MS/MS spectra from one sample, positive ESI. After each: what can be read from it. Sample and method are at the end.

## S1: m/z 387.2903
strong (>30%): 135.081 [C9H11O+] 177.128 [C12H17O+] 387.291 [precursor]
medium (5-30%): 81.070 [C6H9+] 93.070 [C7H9+] 95.085 [C7H11+] 105.070 [C8H9+] 107.086 [C8H11+] 109.065 [C7H9O+] 123.081 [C8H11O+] 147.117 [C11H15+] 159.117 [C12H15+] 179.143 [C12H19O+] 191.144 [C13H19O+] 203.143 [C14H19O+] 355.265
weak (<5%): 79.054 [C6H7+] 83.086 [C6H11+] 97.065 [C6H9O+] 109.101 [C8H13+] 119.086 [C9H11+] 121.101 [C9H13+] 133.101 [C10H13+] 145.102 [C11H13+] 149.097 [C10H13O+] 161.096 [C11H13O+] 185.133 [C14H17+] 189.129
Interpretation: The ion is C25H39O3+. Likely class: Steroids and steroid derivatives. Elutes at 11.5 min.

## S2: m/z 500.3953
strong (>30%): 135.081 [C9H11O+] 177.128 [C12H17O+] 333.243 419.316 [C26H43O4+ (C2H11NO2 lost)]
medium (5-30%): 81.070 [C6H9+] 95.086 [C7H11+] 109.065 [C7H9O+] 123.081 [C8H11O+] 149.096 [C10H13O+] 161.133 [C12H17+] 179.143 [C12H19O+] 207.138 [C13H19O2+] 451.342 [C27H47O5+ (CH7NO lost)]
weak (<5%): 87.081 [C5H11O+] 211.169 [C13H23O2+] 387.290 [C25H39O3+]
Interpretation: Likely formula C28H50O6 ([M+NH4]+, ion C28H54NO6+). Elutes at 11.6 min.

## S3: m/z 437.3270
strong (>30%): 163.148 [C12H19+] 259.191 [C14H27O4+] 289.216 [C19H29O2+] 373.274 [C24H37O3+ (C2H8O2 lost)] 405.297
medium (5-30%): 81.070 [C6H9+] 83.086 [C6H11+] 85.065 [C5H9O+] 93.070 [C7H9+] 95.086 [C7H11+] 107.086 [C8H11+] 109.065 [C7H9O+] 109.102 [C8H13+] 111.080 [C7H11O+] 121.101 [C9H13+] 137.060 [C8H9O2+] 149.133 [C11H17+] 173.133 [C13H17+] 177.128 [C12H17O+] 181.159 [C12H21O+] 191.107 [C12H15O2+] 191.143 [C13H19O+] 203.144 [C14H19O+]
weak (<5%): 97.101 [C7H13+] 133.102 [C10H13+] 193.122 [C12H17O2+] 199.148 [C15H19+] 213.184
Interpretation: Best ion formula, uncertain: C26H45O5+. Elutes at 11.6 min.

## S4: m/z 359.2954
strong (>30%): 331.300 [C23H39O+ (CO lost)] 359.296 [precursor]
medium (5-30%): 81.070 [C6H9+] 95.086 [C7H11+] 107.086 [C8H11+] 119.086 [C9H11+] 121.101 [C9H13+] 123.081 [C8H11O+] 133.101 [C10H13+] 145.101 [C11H13+] 147.117 [C11H15+] 161.133 [C12H17+] 163.149 [C12H19+] 175.149 [C13H19+] 179.144 [C12H19O+] 189.164 [C14H21+] 191.144 [C13H19O+] 211.113
weak (<5%): 83.086 [C6H11+] 93.070 [C7H9+] 97.101 [C7H13+] 105.070 [C8H9+] 135.081 [C9H11O+] 149.097 [C10H13O+] 159.118 [C12H15+] 165.128 [C11H17O+] 177.128 [C12H17O+] 313.289 [C23H37+ (CH2O2 lost)]
Interpretation: The ion is C24H39O2+. Elutes at 11.7 min.

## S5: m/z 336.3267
strong (>30%): 81.070 [C6H9+] 83.086 [C6H11+] 95.086 [C7H11+] 97.101 [C7H13+] 109.101 [C8H13+] 121.101 [C9H13+] 123.117 [C9H15+] 301.289 [C22H37+ (H2O + NH3 lost)] 319.300 [C22H39O+ (NH3 lost)] 336.326 [precursor]
medium (5-30%): 79.055 [C6H7+] 91.054 [C7H7+] 93.070 [C7H9+] 97.065 [C6H9O+] 100.076 [C5H10NO+] 105.070 [C8H9+] 107.086 [C8H11+] 111.117 [C8H15+] 114.092 [C6H12NO+] 119.086 [C9H11+] 128.107 [C7H14NO+] 133.102 [C10H13+] 135.117 [C10H15+] 147.118 [C11H15+] 149.133 [C11H17+] 151.149 [C11H19+] 161.133 [C12H17+] 175.149 [C13H19+]
Interpretation: The ion is C22H42NO+. Elutes at 11.9 min.

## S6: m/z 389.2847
strong (>30%): 389.285 [precursor]
medium (5-30%): 81.070 [C6H9+] 83.086 [C6H11+] 85.101 [C6H13+] 91.054 [C7H7+] 95.086 [C7H11+] 97.101 [C7H13+] 105.070 [C8H9+] 107.085 [C8H11+] 109.101 [C8H13+] 171.081 [C12H11O+] 173.097 [C12H13O+] 207.117 [C16H15+] 221.097 [C16H13O+] 221.132 [C17H17+] 223.112 [C16H15O+] 237.128 [C17H17O+] 248.121 [C18H16O+•] 263.143 [C19H19O+] 265.160 [C19H21O+] 277.159 [C20H21O+] 292.182 [C21H24O+•]
weak (<5%): 195.080 [C14H11O+] 209.132 [C16H17+] 247.149 [C19H19+] 249.127 319.207 [C23H27O+ (C5H10 lost)] 357.280
Interpretation: Precursor ion composition C28H37O+; no structure assigned. Elutes at 12.1 min.

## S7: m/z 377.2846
strong (>30%): 173.096 [C12H13O+] 265.159 [C19H21O+] 377.283 [precursor]
medium (5-30%): 81.070 [C6H9+] 83.086 [C6H11+] 95.085 [C7H11+] 107.086 [C8H11+] 109.101 [C8H13+] 159.080 [C11H11O+] 171.081 [C12H11O+] 183.080 [C13H11O+] 209.096 [C15H13O+] 209.133 [C16H17+] 223.113 [C16H15O+] 237.127 [C17H17O+] 251.142 [C18H19O+] 267.174 [C19H23O+] 359.271
weak (<5%): 97.101 [C7H13+]
Interpretation: The ion is C27H37O+. Elutes at 12.2 min.

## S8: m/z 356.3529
strong (>30%): 86.097 [C5H12N+]
medium (5-30%): 132.102 [C6H14NO2+] 356.353 [precursor]
Interpretation: Likely formula C22H45NO2 ([M+H]+, ion C22H46NO2+). Likely class: Carboxylic acids and derivatives. Elutes at 12.2 min.

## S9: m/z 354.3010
strong (>30%): 99.044 [C5H7O2+] 256.264 [C16H34NO+ (C5H6O2 lost)] 354.302 [precursor]
medium (5-30%): 103.076 [C5H11O2+] 140.144 [C9H18N+] 168.175 [C11H22N+] 212.165 [C12H22NO2+] 240.196 [C14H26NO2+]
weak (<5%): 81.071 88.077 95.086 [C7H11+] 180.139 [C11H18NO+]
Interpretation: The ion is C21H40NO3+. Elutes at 12.2 min.

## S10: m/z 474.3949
strong (>30%): 157.101 [C12H13+] 171.117 [C13H15+] 375.306 [C28H39+ (C2H13NO3 lost)] 393.316 [C28H41O+ (C2H11NO2 lost)] 425.342 [C29H45O2+ (CH7NO lost)] 457.368 [C30H49O3+ (NH3 lost)]
medium (5-30%): 81.070 [C6H9+] 83.086 [C6H11+] 95.086 [C7H11+] 97.065 [C6H9O+] 97.101 [C7H13+] 109.101 [C8H13+] 111.081 [C7H11O+] 123.117 [C9H15+] 143.086 [C11H11+] 159.117 [C12H15+] 189.127 [C13H17O+] 197.133 [C15H17+] 199.148 [C15H19+] 203.144 [C14H19O+] 209.133 [C16H17+] 211.149 [C16H19+] 223.148 [C17H19+] 235.170 [C15H23O2+] 249.164 [C19H21+] 367.300 407.333 439.357 [C30H47O2+ (H2O + NH3 lost)]
Interpretation: The ion is C30H52NO3+. Elutes at 12.3 min.

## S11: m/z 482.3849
strong (>30%): 157.086 [C8H13O3+] 227.201 [C14H27O2+] 387.326 [C26H43O2+ (C2H9NO3 lost)] 415.321 [C27H43O3+ (CH9NO2 lost)] 433.333 [C27H45O4+ (CH7NO lost)]
medium (5-30%): 81.070 [C6H9+] 89.060 95.086 [C7H11+] 97.101 [C7H13+] 107.086 [C8H11+] 109.101 [C8H13+] 119.086 [C9H11+] 123.117 [C9H15+] 125.060 [C7H9O2+] 129.055 [C6H9O3+] 133.101 [C10H13+] 135.117 [C10H15+] 147.117 [C11H15+] 159.117 [C12H15+] 207.138 [C13H19O2+] 299.274 313.289 341.284 355.300 [C25H39O+] 383.294 [C26H39O2+ (C2H13NO3 lost)] 397.310 [C27H41O2+ (CH11NO3 lost)] 401.306 [C26H41O3+ (C2H11NO2 lost)] 405.336 [C26H45O3+ (C2H7NO2 lost)]
Interpretation: Likely formula C28H48O5 ([M+NH4]+, ion C28H52NO5+). Elutes at 12.3 min.

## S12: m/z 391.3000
strong (>30%): 391.300 [precursor]
medium (5-30%): 83.086 [C6H11+] 85.101 [C6H13+] 95.086 [C7H11+] 97.101 [C7H13+] 105.070 [C8H9+] 107.086 [C8H11+] 183.081 [C13H11O+] 223.112 [C16H15O+] 237.128 [C17H17O+] 247.148 [C19H19+] 251.144 [C18H19O+] 265.159 [C19H21O+]
weak (<5%): 81.070 [C6H9+] 109.102 [C8H13+] 131.086 [C10H11+] 155.085 [C12H11+] 159.081 [C11H11O+] 171.081 [C12H11O+] 173.096 [C12H13O+] 183.117 [C14H15+] 195.081 [C14H11O+] 195.117 [C15H15+] 209.096 [C15H13O+] 209.133 [C16H17+] 233.134 [C18H17+] 239.144 [C17H19O+] 289.195 [C22H25+]
Interpretation: Best ion formula, uncertain: C28H39O+. Elutes at 12.4 min.

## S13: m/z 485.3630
strong (>30%): 83.086 [C6H11+] 223.148 [C17H19+] 239.143 [C17H19O+] 485.365 [precursor]
medium (5-30%): 81.070 [C6H9+] 93.070 [C7H9+] 95.086 [C7H11+] 105.070 [C8H9+] 107.086 [C8H11+] 109.101 [C8H13+] 117.070 [C9H9+] 121.102 [C9H13+] 131.086 [C10H11+] 145.101 [C11H13+] 155.086 [C12H11+] 169.101 [C13H13+] 181.102 [C14H13+] 183.116 [C14H15+] 195.116 [C15H15+] 221.133 [C17H17+] 225.164 [C17H21+] 235.149 [C18H19+] 265.160 375.306 [C28H39+] 403.299 [C29H39O+ (C2H10O3 lost)] 421.310 [C29H41O2+ (C2H8O2 lost)] 435.326 [C30H43O2+ (CH6O2 lost)] 447.345
Interpretation: The ion is C31H49O4+. Elutes at 12.4 min.

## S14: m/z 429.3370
strong (>30%): 95.086 [C7H11+] 109.101 [C8H13+] 121.101 [C9H13+] 135.117 [C10H15+] 147.117 [C11H15+] 149.133 [C11H17+] 161.133 [C12H17+] 191.180 [C14H23+] 203.180 [C15H23+] 219.175 [C15H23O+] 399.326 [C27H43O2+ (CH2O lost)] 411.327 [C28H43O2+ (H2O lost)] 429.343
medium (5-30%): 81.070 [C6H9+] 107.086 [C8H11+] 119.086 [C9H11+] 123.117 [C9H15+] 133.101 [C10H13+] 163.148 [C12H19+] 175.148 [C13H19+] 177.164 [C13H21+] 189.164 [C14H21+] 201.165 [C15H21+] 209.153 [C13H21O2+] 215.179 [C16H23+] 235.169 [C15H23O2+] 243.212 [C18H27+] 397.311 [C27H41O2+ (CH4O lost)]
Interpretation: The ion is C28H45O3+. Elutes at 12.5 min.

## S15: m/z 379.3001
strong (>30%): 173.096 [C12H13O+] 379.296 [precursor]
medium (5-30%): 171.081 [C12H11O+]
weak (<5%): 193.195 [C14H25+]
Interpretation: The ion is C27H39O+. Likely class: Steroids and steroid derivatives. Elutes at 12.5 min.

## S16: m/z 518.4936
strong (>30%): 262.253 [C18H32N+]
medium (5-30%): 94.065 [C6H8N+] 250.253 [C17H32N+] 280.263 [C18H34NO+] 518.497 [precursor]
weak (<5%): 81.070 [C6H9+] 95.086 [C7H11+] 256.264 [C16H34NO+] 500.484 [C34H62NO+ (H2O lost)]
Interpretation: Likely formula C34H65NO3 ([M+H-H2O]+, ion C34H64NO2+). Likely class: Fatty Acyls. Elutes at 13.0 min.

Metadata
Source given for the study: environmental samples
Mass spectrometer: Q Exactive
Sample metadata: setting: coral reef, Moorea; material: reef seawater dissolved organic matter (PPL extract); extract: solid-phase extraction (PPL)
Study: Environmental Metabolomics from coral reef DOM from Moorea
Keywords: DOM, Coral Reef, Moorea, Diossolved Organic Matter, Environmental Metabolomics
